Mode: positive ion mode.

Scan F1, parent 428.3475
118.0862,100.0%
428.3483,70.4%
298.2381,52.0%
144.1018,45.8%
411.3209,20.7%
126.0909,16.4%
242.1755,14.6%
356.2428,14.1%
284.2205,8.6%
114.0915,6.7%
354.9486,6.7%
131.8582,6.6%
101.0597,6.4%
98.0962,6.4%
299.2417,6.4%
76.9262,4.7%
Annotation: Best ion formula, uncertain: C23H46N3O4+. RT 4.0 min.
Annotated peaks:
  m/z 98.0962 C6H12N+
  m/z 101.0597 C5H9O2+
  m/z 114.0915 C6H12NO+
  m/z 118.0862 C5H12NO2+
  m/z 126.0909 C7H12NO+
  m/z 144.1018 C7H14NO2+
  m/z 242.1755 C13H24NO3+ (loss of C10H22N2O)
  m/z 298.2381 C17H32NO3+ (loss of C6H14N2O)
  m/z 411.3209 C23H43N2O4+ (loss of NH3)
  m/z 428.3483 precursor
Possible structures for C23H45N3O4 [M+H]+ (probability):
  CC(=O)NCCCCNCCCNC(=O)CCCCCCCCCCCCC(=O)O (in silico), p=18%
  not listed, p=82%

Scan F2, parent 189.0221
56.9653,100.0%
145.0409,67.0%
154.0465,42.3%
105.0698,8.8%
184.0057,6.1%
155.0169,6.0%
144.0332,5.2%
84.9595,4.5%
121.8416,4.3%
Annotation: Unknown. RT 3.6 min.

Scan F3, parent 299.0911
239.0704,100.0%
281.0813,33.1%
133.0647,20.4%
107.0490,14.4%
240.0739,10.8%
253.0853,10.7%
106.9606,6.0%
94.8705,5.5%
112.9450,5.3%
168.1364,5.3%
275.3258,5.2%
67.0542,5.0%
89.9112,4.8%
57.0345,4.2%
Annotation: Likely formula C17H14O5 ([M+H]+, ion C17H15O5+). RT 4.2 min.
Annotated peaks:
  m/z 67.0542 C5H7+
  m/z 107.0490 C7H7O+ (loss of C10H8O4)
  m/z 133.0647 C9H9O+ (loss of C8H6O4)
  m/z 239.0704 C15H11O3+ (loss of C2H4O2)
  m/z 253.0853 C16H13O3+ (loss of CH2O2)
  m/z 281.0813 C17H13O4+ (loss of H2O)
Possible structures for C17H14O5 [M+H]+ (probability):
  3-(1,8-dihydroxy-9-oxo-10H-anthracen-2-yl)propanoic acid, O=C(O)CCc1ccc2c(c1O)C(=O)c1c(O)cccc1C2, p=12%
  not listed, p=88%

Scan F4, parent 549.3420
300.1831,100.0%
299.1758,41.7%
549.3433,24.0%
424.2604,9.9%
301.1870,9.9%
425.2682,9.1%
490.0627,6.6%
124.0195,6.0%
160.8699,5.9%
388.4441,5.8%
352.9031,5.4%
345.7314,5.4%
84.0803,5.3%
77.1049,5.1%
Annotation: Unassigned. RT 4.3 min.

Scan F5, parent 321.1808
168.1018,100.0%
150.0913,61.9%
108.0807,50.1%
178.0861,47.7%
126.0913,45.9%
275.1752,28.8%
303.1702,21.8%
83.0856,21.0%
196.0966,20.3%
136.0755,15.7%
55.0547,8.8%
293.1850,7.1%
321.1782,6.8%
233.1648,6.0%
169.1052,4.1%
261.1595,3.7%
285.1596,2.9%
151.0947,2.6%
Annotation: Likely formula C17H24N2O4 ([M+H]+, ion C17H25N2O4+). RT 3.7 min.
Annotated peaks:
  m/z 55.0547 C4H7+
  m/z 83.0856 C6H11+
  m/z 108.0807 C7H10N+
  m/z 126.0913 C7H12NO+ (loss of C10H13NO3)
  m/z 136.0755 C8H10NO+ (loss of C9H15NO3)
  m/z 150.0913 C9H12NO+ (loss of C8H13NO3)
  m/z 168.1018 C9H14NO2+ (loss of C8H11NO2)
  m/z 178.0861 C10H12NO2+ (loss of C7H13NO2)
  m/z 196.0966 C10H14NO3+ (loss of C7H11NO)
  m/z 233.1648 C14H21N2O+ (loss of C3H4O3)
  m/z 275.1752 C16H23N2O2+ (loss of CH2O2)
  m/z 293.1850 C16H25N2O3+ (loss of CO)
  m/z 303.1702 C17H23N2O3+ (loss of H2O)
  m/z 321.1782 precursor

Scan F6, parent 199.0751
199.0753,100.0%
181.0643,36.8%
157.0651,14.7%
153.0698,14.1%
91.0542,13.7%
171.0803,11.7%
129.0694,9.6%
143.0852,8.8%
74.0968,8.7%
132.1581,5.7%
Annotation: Ion formula C13H11O2+; adduct and structure open. RT 3.7 min.
Annotated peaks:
  m/z 91.0542 C7H7+ (loss of C6H4O2)
  m/z 129.0694 C10H9+ (loss of C3H2O2)
  m/z 143.0852 C11H11+ (loss of C2O2)
  m/z 153.0698 C12H9+ (loss of CH2O2)
  m/z 157.0651 C11H9O+ (loss of C2H2O)
  m/z 171.0803 C12H11O+ (loss of CO)
  m/z 181.0643 C13H9O+ (loss of H2O)
  m/z 199.0753 precursor

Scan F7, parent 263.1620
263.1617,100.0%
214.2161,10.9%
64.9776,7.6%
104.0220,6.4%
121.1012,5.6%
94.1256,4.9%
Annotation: Unknown. RT 4.3 min.

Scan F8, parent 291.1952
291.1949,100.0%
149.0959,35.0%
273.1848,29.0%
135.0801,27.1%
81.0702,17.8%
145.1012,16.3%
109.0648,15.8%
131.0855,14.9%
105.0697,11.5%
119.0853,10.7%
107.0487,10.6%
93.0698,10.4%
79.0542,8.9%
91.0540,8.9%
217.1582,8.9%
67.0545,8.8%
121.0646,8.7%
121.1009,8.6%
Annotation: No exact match. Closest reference: FA 18:4;O ([M+H]+ 293.2111), shifted by -2.0157 (-H2). Likely C18H26O3, observed as [M+H]+. The link is tentative. RT 3.7 min.
Annotated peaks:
  m/z 67.0545 C5H7+
  m/z 79.0542 C6H7+
  m/z 81.0702 C6H9+
  m/z 91.0540 C7H7+
  m/z 93.0698 C7H9+ (loss of C11H18O3)
  m/z 105.0697 C8H9+ (loss of C10H18O3)
  m/z 107.0487 C7H7O+ (loss of C11H20O2)
  m/z 109.0648 C7H9O+ (loss of C11H18O2)
  m/z 119.0853 C9H11+ (loss of C9H16O3)
  m/z 121.0646 C8H9O+ (loss of C10H18O2)
  m/z 121.1009 C9H13+ (loss of C9H14O3)
  m/z 131.0855 C10H11+ (loss of C8H16O3)
  m/z 135.0801 C9H11O+ (loss of C9H16O2)
  m/z 145.1012 C11H13+ (loss of C7H14O3)
  m/z 149.0959 C10H13O+ (loss of C8H14O2)
  m/z 273.1848 C18H25O2+ (loss of H2O)
  m/z 291.1949 precursor

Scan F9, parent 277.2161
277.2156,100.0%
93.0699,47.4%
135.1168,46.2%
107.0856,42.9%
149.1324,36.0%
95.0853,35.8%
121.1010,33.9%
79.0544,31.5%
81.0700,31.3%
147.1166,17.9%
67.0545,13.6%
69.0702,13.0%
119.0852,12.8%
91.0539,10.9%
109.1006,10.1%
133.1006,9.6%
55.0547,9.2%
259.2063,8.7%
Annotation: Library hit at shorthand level: FA 18:3;O | C18H30O3 | [M+H-H2O]+. Belongs to fatty acid. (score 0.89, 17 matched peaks). RT 3.8 min.
Annotated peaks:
  m/z 55.0547 C4H7+
  m/z 67.0545 C5H7+
  m/z 69.0702 C5H9+
  m/z 79.0544 C6H7+ (loss of C12H22O2)
  m/z 81.0700 C6H9+ (loss of C12H20O2)
  m/z 91.0539 C7H7+ (loss of C11H22O2)
  m/z 93.0699 C7H9+ (loss of C11H20O2)
  m/z 95.0853 C7H11+ (loss of C11H18O2)
  m/z 107.0856 C8H11+ (loss of C10H18O2)
  m/z 109.1006 C8H13+ (loss of C10H16O2)
  m/z 119.0852 C9H11+ (loss of C9H18O2)
  m/z 121.1010 C9H13+ (loss of C9H16O2)
  m/z 133.1006 C10H13+ (loss of C8H16O2)
  m/z 135.1168 C10H15+ (loss of C8H14O2)
  m/z 147.1166 C11H15+ (loss of C7H14O2)
  m/z 149.1324 C11H17+ (loss of C7H12O2)
  m/z 259.2063 C18H27O+ (loss of H2O)
  m/z 277.2156 precursor

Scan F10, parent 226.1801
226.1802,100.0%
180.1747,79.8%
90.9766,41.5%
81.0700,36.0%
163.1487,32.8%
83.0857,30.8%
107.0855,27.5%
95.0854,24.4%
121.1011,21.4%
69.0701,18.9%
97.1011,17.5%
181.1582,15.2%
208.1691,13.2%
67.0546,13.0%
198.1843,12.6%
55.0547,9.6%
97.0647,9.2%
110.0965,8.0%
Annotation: Ion formula C13H24NO2+; adduct and structure open. RT 4.3 min.
Annotated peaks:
  m/z 55.0547 C4H7+ (loss of C9H17NO2)
  m/z 67.0546 C5H7+ (loss of C8H17NO2)
  m/z 69.0701 C5H9+ (loss of C8H15NO2)
  m/z 81.0700 C6H9+ (loss of C7H15NO2)
  m/z 83.0857 C6H11+ (loss of C7H13NO2)
  m/z 95.0854 C7H11+ (loss of C6H13NO2)
  m/z 97.0647 C6H9O+ (loss of C7H15NO)
  m/z 97.1011 C7H13+ (loss of C6H11NO2)
  m/z 107.0855 C8H11+ (loss of C5H13NO2)
  m/z 110.0965 C7H12N+ (loss of C6H12O2)
  m/z 121.1011 C9H13+ (loss of C4H11NO2)
  m/z 163.1487 C12H19+ (loss of CH5NO2)
  m/z 180.1747 C12H22N+ (loss of CH2O2)
  m/z 181.1582 C12H21O+ (loss of CH3NO)
  m/z 198.1843 C12H24NO+ (loss of CO)
  m/z 208.1691 C13H22NO+ (loss of H2O)
  m/z 226.1802 precursor

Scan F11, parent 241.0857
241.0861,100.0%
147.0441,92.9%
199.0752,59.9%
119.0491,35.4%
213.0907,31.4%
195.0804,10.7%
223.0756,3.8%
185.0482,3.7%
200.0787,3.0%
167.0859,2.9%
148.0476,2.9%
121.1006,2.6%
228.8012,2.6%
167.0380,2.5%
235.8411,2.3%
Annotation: Likely formula C15H12O3 ([M+H]+, ion C15H13O3+). RT 3.6 min.
Annotated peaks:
  m/z 119.0491 C8H7O+ (loss of C7H6O2)
  m/z 147.0441 C9H7O2+ (loss of C6H6O)
  m/z 195.0804 C14H11O+ (loss of CH2O2)
  m/z 199.0752 C13H11O2+ (loss of C2H2O)
  m/z 213.0907 C14H13O2+ (loss of CO)
  m/z 223.0756 C15H11O2+ (loss of H2O)
  m/z 241.0861 precursor
Possible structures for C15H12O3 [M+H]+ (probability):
  2,3-bis(4-hydroxyphenyl)prop-2-enal, O=CC(=Cc1ccc(O)cc1)c1ccc(O)cc1, p=6%
  3,3-bis(4-hydroxyphenyl)prop-2-enal, O=CC=C(c1ccc(O)cc1)c1ccc(O)cc1, p=3%
  3-(4-hydroxyphenyl)-1H-isochromen-7-ol, Oc1ccc(C2=Cc3ccc(O)cc3CO2)cc1, p=3%
  not listed, p=88%

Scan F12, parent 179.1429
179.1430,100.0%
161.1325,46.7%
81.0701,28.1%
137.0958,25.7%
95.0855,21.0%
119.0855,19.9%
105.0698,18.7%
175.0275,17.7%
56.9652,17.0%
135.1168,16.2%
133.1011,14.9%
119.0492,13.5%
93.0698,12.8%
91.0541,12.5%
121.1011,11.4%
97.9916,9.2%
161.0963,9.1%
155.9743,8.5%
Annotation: Ion formula C12H19O+; adduct and structure open. RT 4.4 min.
Annotated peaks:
  m/z 81.0701 C6H9+ (loss of C6H10O)
  m/z 91.0541 C7H7+ (loss of C5H12O)
  m/z 93.0698 C7H9+ (loss of C5H10O)
  m/z 95.0855 C7H11+ (loss of C5H8O)
  m/z 105.0698 C8H9+ (loss of C4H10O)
  m/z 119.0855 C9H11+ (loss of C3H8O)
  m/z 121.1011 C9H13+ (loss of C3H6O)
  m/z 133.1011 C10H13+ (loss of C2H6O)
  m/z 135.1168 C10H15+ (loss of C2H4O)
  m/z 137.0958 C9H13O+ (loss of C3H6)
  m/z 161.1325 C12H17+ (loss of H2O)
  m/z 179.1430 precursor

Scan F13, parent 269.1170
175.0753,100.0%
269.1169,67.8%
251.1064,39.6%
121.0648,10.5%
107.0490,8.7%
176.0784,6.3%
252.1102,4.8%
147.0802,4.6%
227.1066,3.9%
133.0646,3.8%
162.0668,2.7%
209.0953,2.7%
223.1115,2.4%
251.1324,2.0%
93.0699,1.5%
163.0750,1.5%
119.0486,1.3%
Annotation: Ion formula C17H17O3+; adduct and structure open. RT 4.1 min.
Annotated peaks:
  m/z 107.0490 C7H7O+ (loss of C10H10O2)
  m/z 121.0648 C8H9O+ (loss of C9H8O2)
  m/z 147.0802 C10H11O+ (loss of C7H6O2)
  m/z 175.0753 C11H11O2+ (loss of C6H6O)
  m/z 251.1064 C17H15O2+ (loss of H2O)
  m/z 269.1169 precursor

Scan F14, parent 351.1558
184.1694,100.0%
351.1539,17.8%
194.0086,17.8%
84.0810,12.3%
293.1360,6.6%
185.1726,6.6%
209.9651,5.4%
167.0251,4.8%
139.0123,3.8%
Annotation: Likely formula C18H26N2OS2 ([M+H]+, ion C18H27N2OS2+). Likely class: Benzothiazoles. RT 3.8 min.
Annotated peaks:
  m/z 84.0810 C5H10N+
  m/z 184.1694 C11H22NO+ (loss of C7H5NS2)
  m/z 194.0086 C9H8NS2+ (loss of C9H19NO)
  m/z 351.1539 precursor
Possible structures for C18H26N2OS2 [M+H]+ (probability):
  CC1(C)CC(O)CC(C)(C)N1CCSc1nc2ccccc2s1 (in silico), p=21%
  not listed, p=79%

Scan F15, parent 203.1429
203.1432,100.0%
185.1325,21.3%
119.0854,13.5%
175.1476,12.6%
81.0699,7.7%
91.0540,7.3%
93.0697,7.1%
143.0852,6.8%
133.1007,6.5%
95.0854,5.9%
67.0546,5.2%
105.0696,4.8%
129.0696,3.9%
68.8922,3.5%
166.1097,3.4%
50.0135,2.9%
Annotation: Ion formula C14H19O+; adduct and structure open. RT 3.8 min.
Annotated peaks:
  m/z 67.0546 C5H7+ (loss of C9H12O)
  m/z 81.0699 C6H9+ (loss of C8H10O)
  m/z 91.0540 C7H7+ (loss of C7H12O)
  m/z 93.0697 C7H9+ (loss of C7H10O)
  m/z 95.0854 C7H11+ (loss of C7H8O)
  m/z 105.0696 C8H9+ (loss of C6H10O)
  m/z 119.0854 C9H11+ (loss of C5H8O)
  m/z 129.0696 C10H9+ (loss of C4H10O)
  m/z 133.1007 C10H13+ (loss of C4H6O)
  m/z 143.0852 C11H11+ (loss of C3H8O)
  m/z 175.1476 C13H19+ (loss of CO)
  m/z 185.1325 C14H17+ (loss of H2O)
  m/z 203.1432 precursor

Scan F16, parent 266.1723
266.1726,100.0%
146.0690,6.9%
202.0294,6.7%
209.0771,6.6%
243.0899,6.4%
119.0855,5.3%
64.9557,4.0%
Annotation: No annotation. RT 4.3 min.

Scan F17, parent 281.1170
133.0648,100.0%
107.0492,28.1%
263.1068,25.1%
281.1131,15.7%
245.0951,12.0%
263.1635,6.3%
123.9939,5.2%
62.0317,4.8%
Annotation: Ion formula C18H17O3+; adduct and structure open. Likely class: Furanoid lignans. RT 3.5 min.
Annotated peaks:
  m/z 107.0492 C7H7O+ (loss of C11H10O2)
  m/z 133.0648 C9H9O+ (loss of C9H8O2)
  m/z 245.0951 C18H13O+ (loss of 2 H2O)
  m/z 263.1068 C18H15O2+ (loss of H2O)
Possible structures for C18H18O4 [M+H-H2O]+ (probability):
  Enterolactone, O=C1OCC(Cc2cccc(O)c2)C1Cc1cccc(O)c1, p=30%
  not listed, p=70%

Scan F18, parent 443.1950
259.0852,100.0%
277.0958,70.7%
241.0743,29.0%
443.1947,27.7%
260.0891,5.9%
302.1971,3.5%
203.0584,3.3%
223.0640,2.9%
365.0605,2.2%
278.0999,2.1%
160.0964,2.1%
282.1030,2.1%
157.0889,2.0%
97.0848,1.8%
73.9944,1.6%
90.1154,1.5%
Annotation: Unassigned. RT 3.7 min.

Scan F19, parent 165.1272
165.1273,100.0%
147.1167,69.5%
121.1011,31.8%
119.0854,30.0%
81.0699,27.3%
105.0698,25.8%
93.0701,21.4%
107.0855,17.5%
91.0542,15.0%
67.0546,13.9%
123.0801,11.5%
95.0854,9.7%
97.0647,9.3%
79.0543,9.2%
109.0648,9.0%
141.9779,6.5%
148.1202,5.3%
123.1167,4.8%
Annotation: Ion formula C11H17O+; adduct and structure open. Likely class: Organooxygen compounds. RT 4.0 min.
Annotated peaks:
  m/z 67.0546 C5H7+ (loss of C6H10O)
  m/z 79.0543 C6H7+ (loss of C5H10O)
  m/z 81.0699 C6H9+ (loss of C5H8O)
  m/z 91.0542 C7H7+ (loss of C4H10O)
  m/z 93.0701 C7H9+ (loss of C4H8O)
  m/z 95.0854 C7H11+ (loss of C4H6O)
  m/z 97.0647 C6H9O+ (loss of C5H8)
  m/z 105.0698 C8H9+ (loss of C3H8O)
  m/z 107.0855 C8H11+ (loss of C3H6O)
  m/z 109.0648 C7H9O+ (loss of C4H8)
  m/z 119.0854 C9H11+ (loss of C2H6O)
  m/z 121.1011 C9H13+ (loss of C2H4O)
  m/z 123.0801 C8H11O+ (loss of C3H6)
  m/z 123.1167 C9H15+ (loss of C2H2O)
  m/z 147.1167 C11H15+ (loss of H2O)
  m/z 165.1273 precursor

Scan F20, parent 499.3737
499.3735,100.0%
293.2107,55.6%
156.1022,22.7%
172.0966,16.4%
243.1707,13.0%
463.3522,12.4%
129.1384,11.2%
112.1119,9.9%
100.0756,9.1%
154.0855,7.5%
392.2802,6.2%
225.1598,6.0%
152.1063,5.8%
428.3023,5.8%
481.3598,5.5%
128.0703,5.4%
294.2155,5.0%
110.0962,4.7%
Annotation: Ion formula C27H51N2O6+; adduct and structure open. Likely class: Fatty Acyls. RT 4.2 min.
Annotated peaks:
  m/z 100.0756 C5H10NO+
  m/z 110.0962 C7H12N+
  m/z 112.1119 C7H14N+
  m/z 128.0703 C6H10NO2+
  m/z 129.1384 C7H17N2+
  m/z 152.1063 C9H14NO+
  m/z 154.0855 C8H12NO2+
  m/z 156.1022 C8H14NO2+
  m/z 172.0966 C8H14NO3+
  m/z 225.1598 C12H21N2O2+
  m/z 243.1707 C12H23N2O3+
  m/z 293.2107 C18H29O3+
  m/z 463.3522 C27H47N2O4+ (loss of 2 H2O)
  m/z 499.3735 precursor

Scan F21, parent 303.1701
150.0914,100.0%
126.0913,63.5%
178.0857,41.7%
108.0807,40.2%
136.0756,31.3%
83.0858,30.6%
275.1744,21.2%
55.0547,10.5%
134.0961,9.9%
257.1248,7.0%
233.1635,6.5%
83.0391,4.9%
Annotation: Ion formula C17H23N2O3+; adduct and structure open. RT 3.7 min.
Annotated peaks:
  m/z 55.0547 C4H7+
  m/z 83.0858 C6H11+
  m/z 108.0807 C7H10N+ (loss of C10H13NO3)
  m/z 126.0913 C7H12NO+ (loss of C10H11NO2)
  m/z 134.0961 C9H12N+ (loss of C8H11NO3)
  m/z 136.0756 C8H10NO+ (loss of C9H13NO2)
  m/z 150.0914 C9H12NO+ (loss of C8H11NO2)
  m/z 178.0857 C10H12NO2+ (loss of C7H11NO)
  m/z 275.1744 C16H23N2O2+ (loss of CO)

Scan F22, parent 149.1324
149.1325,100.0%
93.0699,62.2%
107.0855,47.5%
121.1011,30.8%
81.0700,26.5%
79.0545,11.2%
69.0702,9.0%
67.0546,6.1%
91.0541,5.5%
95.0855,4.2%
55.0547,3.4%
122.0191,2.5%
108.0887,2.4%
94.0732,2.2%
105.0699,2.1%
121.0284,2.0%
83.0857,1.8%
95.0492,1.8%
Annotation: Ion formula C11H17+; adduct and structure open. RT 4.4 min.
Annotated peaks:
  m/z 55.0547 C4H7+ (loss of C7H10)
  m/z 67.0546 C5H7+ (loss of C6H10)
  m/z 69.0702 C5H9+ (loss of C6H8)
  m/z 79.0545 C6H7+ (loss of C5H10)
  m/z 81.0700 C6H9+ (loss of C5H8)
  m/z 91.0541 C7H7+ (loss of C4H10)
  m/z 93.0699 C7H9+ (loss of C4H8)
  m/z 95.0855 C7H11+ (loss of C4H6)
  m/z 107.0855 C8H11+ (loss of C3H6)
  m/z 121.1011 C9H13+ (loss of C2H4)
  m/z 149.1325 precursor

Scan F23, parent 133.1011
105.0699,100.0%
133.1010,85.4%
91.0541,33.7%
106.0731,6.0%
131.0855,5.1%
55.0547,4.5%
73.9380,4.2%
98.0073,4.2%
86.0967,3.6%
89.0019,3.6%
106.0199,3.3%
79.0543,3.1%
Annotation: Ion formula C10H13+; adduct and structure open. RT 3.5 min.
Annotated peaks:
  m/z 55.0547 C4H7+ (loss of C6H6)
  m/z 91.0541 C7H7+ (loss of C3H6)
  m/z 105.0699 C8H9+ (loss of C2H4)
  m/z 133.1010 precursor

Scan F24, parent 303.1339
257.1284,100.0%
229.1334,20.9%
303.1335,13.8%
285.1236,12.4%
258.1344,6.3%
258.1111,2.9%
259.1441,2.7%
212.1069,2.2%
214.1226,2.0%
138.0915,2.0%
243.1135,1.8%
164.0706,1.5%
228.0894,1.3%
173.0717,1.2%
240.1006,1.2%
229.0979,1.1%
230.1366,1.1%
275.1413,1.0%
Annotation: Likely formula C16H18N2O4 ([M+H]+, ion C16H19N2O4+). RT 3.6 min.
Annotated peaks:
  m/z 229.1334 C14H17N2O+ (loss of C2H2O3)
  m/z 257.1284 C15H17N2O2+ (loss of CH2O2)
  m/z 285.1236 C16H17N2O3+ (loss of H2O)
  m/z 303.1335 precursor
Possible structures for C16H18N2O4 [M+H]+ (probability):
  C=CC1=C(C)C(=CC2=C(C)C(CCC(=O)O)C(=O)N2)NC1=O, p=10%
  CCC1=C(C)C(=O)NC1=CC1=NC(=O)C(CCC(=O)O)=C1C (in silico), p=7%
  not listed, p=83%

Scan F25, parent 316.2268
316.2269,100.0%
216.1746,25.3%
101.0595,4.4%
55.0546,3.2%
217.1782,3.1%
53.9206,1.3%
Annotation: Ion formula C20H30NO2+; adduct and structure open. RT 3.8 min.
Annotated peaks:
  m/z 55.0546 C4H7+
  m/z 101.0595 C5H9O2+
  m/z 216.1746 C15H22N+ (loss of C5H8O2)
  m/z 316.2269 precursor

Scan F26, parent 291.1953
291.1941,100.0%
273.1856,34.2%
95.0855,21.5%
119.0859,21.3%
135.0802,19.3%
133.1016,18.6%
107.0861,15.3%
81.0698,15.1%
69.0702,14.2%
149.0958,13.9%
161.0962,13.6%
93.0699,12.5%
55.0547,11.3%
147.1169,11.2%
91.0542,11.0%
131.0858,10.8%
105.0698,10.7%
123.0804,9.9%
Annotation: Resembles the [M+H-2H2O]+ spectrum of FA 18:2;O3 (m/z 293.2111); the precursor differs by -H2. Ion formula C18H27O3+. Treat the relationship as a lead only. RT 4.3 min.
Annotated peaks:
  m/z 55.0547 C4H7+
  m/z 69.0702 C5H9+
  m/z 81.0698 C6H9+
  m/z 91.0542 C7H7+
  m/z 93.0699 C7H9+ (loss of C11H18O3)
  m/z 95.0855 C7H11+ (loss of C11H16O3)
  m/z 105.0698 C8H9+ (loss of C10H18O3)
  m/z 107.0861 C8H11+ (loss of C10H16O3)
  m/z 119.0859 C9H11+ (loss of C9H16O3)
  m/z 123.0804 C8H11O+ (loss of C10H16O2)
  m/z 131.0858 C10H11+ (loss of C8H16O3)
  m/z 133.1016 C10H13+ (loss of C8H14O3)
  m/z 135.0802 C9H11O+ (loss of C9H16O2)
  m/z 147.1169 C11H15+ (loss of C7H12O3)
  m/z 149.0958 C10H13O+ (loss of C8H14O2)
  m/z 161.0962 C11H13O+ (loss of C7H14O2)
  m/z 273.1856 C18H25O2+ (loss of H2O)
  m/z 291.1941 precursor

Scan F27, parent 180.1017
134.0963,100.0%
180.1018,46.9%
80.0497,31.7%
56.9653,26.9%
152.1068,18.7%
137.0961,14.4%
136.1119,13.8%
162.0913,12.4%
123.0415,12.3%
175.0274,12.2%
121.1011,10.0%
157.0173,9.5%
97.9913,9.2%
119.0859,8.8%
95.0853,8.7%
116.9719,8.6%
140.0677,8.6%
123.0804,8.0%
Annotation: Likely formula C10H13NO2 ([M+H]+, ion C10H14NO2+). RT 4.2 min.
Annotated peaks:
  m/z 80.0497 C5H6N+ (loss of C5H8O2)
  m/z 95.0853 C7H11+ (loss of C3H3NO2)
  m/z 119.0859 C9H11+ (loss of CH3NO2)
  m/z 121.1011 C9H13+ (loss of CHNO2)
  m/z 123.0804 C8H11O+ (loss of C2H3NO)
  m/z 134.0963 C9H12N+ (loss of CH2O2)
  m/z 136.1119 C9H14N+ (loss of CO2)
  m/z 137.0961 C9H13O+ (loss of HNCO)
  m/z 152.1068 C9H14NO+ (loss of CO)
  m/z 162.0913 C10H12NO+ (loss of H2O)
  m/z 180.1018 precursor

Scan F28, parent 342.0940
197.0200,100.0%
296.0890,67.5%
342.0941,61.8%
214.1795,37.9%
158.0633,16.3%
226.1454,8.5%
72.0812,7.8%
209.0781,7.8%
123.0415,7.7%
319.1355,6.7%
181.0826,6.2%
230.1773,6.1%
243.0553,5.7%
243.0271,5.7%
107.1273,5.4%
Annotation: Likely formula C14H19N3O3S2 ([M+H]+, ion C14H20N3O3S2+). Likely class: Carboxylic acids and derivatives. RT 4.3 min.
Annotated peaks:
  m/z 72.0812 C4H10N+
  m/z 158.0633 C7H12NOS+ (loss of C7H8N2O2S)
  m/z 197.0200 C8H9N2S2+ (loss of C6H11NO3)
  m/z 296.0890 C13H18N3OS2+ (loss of CH2O2)
  m/z 342.0941 precursor
Possible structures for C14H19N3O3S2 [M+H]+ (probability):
  CCc1nc(C2=NC(C(=O)NC(C(=O)O)C(C)C)CS2)cs1 (in silico), p=11%
  not listed, p=89%

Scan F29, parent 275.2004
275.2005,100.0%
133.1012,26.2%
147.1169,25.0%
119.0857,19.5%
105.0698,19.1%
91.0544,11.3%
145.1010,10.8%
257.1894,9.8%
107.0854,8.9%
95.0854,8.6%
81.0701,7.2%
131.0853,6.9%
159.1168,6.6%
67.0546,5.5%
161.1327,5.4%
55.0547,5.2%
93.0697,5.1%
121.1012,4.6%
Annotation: Ion formula C18H27O2+; adduct and structure open. Likely class: Fatty Acyls. RT 3.9 min.
Annotated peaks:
  m/z 55.0547 C4H7+
  m/z 67.0546 C5H7+
  m/z 81.0701 C6H9+ (loss of C12H18O2)
  m/z 91.0544 C7H7+ (loss of C11H20O2)
  m/z 93.0697 C7H9+ (loss of C11H18O2)
  m/z 95.0854 C7H11+ (loss of C11H16O2)
  m/z 105.0698 C8H9+ (loss of C10H18O2)
  m/z 107.0854 C8H11+ (loss of C10H16O2)
  m/z 119.0857 C9H11+ (loss of C9H16O2)
  m/z 121.1012 C9H13+ (loss of C9H14O2)
  m/z 131.0853 C10H11+ (loss of C8H16O2)
  m/z 133.1012 C10H13+ (loss of C8H14O2)
  m/z 145.1010 C11H13+ (loss of C7H14O2)
  m/z 147.1169 C11H15+ (loss of C7H12O2)
  m/z 159.1168 C12H15+ (loss of C6H12O2)
  m/z 161.1327 C12H17+ (loss of C6H10O2)
  m/z 257.1894 C18H25O+ (loss of H2O)
  m/z 275.2005 precursor

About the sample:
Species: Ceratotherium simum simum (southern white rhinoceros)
Mass spectrometer: Q Exactive
Sample metadata: method: C18 reverse phase, positive ESI, Q Exactive; health: healthy; setting: zoo; material: feces; sex: female; extract: methanol-water (1:1); latitude and longitude as deposited: 32.88 N, 117.23 W
Study: SD Zoo - Rhino fecal samples 2019
